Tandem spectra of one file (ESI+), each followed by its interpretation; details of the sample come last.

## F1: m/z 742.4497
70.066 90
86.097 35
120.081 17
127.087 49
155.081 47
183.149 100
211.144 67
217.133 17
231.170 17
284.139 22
Likely formula C38H59N7O8 ([M+H]+, ion C38H60N7O8+). Likely class: Polypeptides. (p = 0.99). Collision energy 35.
Peak assignments: 284.139 C16H18N3O2+ | 231.170 C11H23N2O3+ | 217.133 C13H17N2O+ | 211.144 C11H19N2O2+ | 183.149 C10H19N2O+ | 155.081 C7H11N2O2+ | 127.087 C6H11N2O+ | 120.081 C8H10N+ | 86.097 C5H12N+ | 70.066 C4H8N+
Possible structures for C38H59N7O8 [M+H]+ (probability): CCC(C)C(NC(=O)C(NC(=O)C1CCCN1C(=O)C(Cc1ccccc1)NC(=O)C1CCCN1C(=O)CN)C(C)CC)C(=O)NC(C(=O)O)C(C)C (48%) | CCC(C)C(NC(=O)C1CCCN1C(=O)C(Cc1ccccc1)NC(=O)C1CCCN1C(=O)CN)C(=O)NC(CC(C)C)C(=O)NC(C(=O)O)C(C)C (12%) | other (40%)

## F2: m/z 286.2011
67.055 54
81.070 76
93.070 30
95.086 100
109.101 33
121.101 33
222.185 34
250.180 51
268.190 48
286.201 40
The ion is C15H28NO4+. (p = 0.98). Collision energy 35.
Peak assignments: 286.201 C15H28NO4+ precursor | 268.190 C15H26NO3+ (loss of H2O) | 250.180 C15H24NO2+ (loss of 2 H2O) | 222.185 C14H24NO+ (loss of CH2O2 + H2O) | 121.101 C9H13+ (loss of C6H15NO4) | 109.101 C8H13+ (loss of C7H15NO4) | 95.086 C7H11+ (loss of C8H17NO4) | 93.070 C7H9+ (loss of C8H19NO4) | 81.070 C6H9+ | 67.055 C5H7+

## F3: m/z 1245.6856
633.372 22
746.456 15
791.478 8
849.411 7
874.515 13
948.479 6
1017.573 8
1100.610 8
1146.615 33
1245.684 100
Unknown. Collision energy 35.

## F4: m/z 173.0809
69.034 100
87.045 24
The ion is C8H13O4+. (p = 0.98). Collision energy 35.
Peak assignments: 87.045 C4H7O2+ (loss of C4H6O2) | 69.034 C4H5O+ (loss of C4H8O3)

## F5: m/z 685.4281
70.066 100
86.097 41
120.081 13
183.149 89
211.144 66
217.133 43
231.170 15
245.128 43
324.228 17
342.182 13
Likely formula C36H56N6O7 ([M+H]+, ion C36H57N6O7+). Likely class: Polypeptides. (p = 0.94). Collision energy 35.
Peak assignments: 342.182 C19H24N3O3+ | 324.228 C17H30N3O3+ | 245.128 C14H17N2O2+ | 231.170 C11H23N2O3+ | 217.133 C13H17N2O+ | 211.144 C11H19N2O2+ | 183.149 C10H19N2O+ | 120.081 C8H10N+ | 86.097 C5H12N+ | 70.066 C4H8N+
Possible structures for C36H56N6O7 [M+H]+ (probability): CCC(C)C(NC(=O)C(NC(=O)C1CCCN1C(=O)C(Cc1ccccc1)NC(=O)C1CCCN1)C(C)CC)C(=O)NC(C(=O)O)C(C)C (30%) | other (70%)
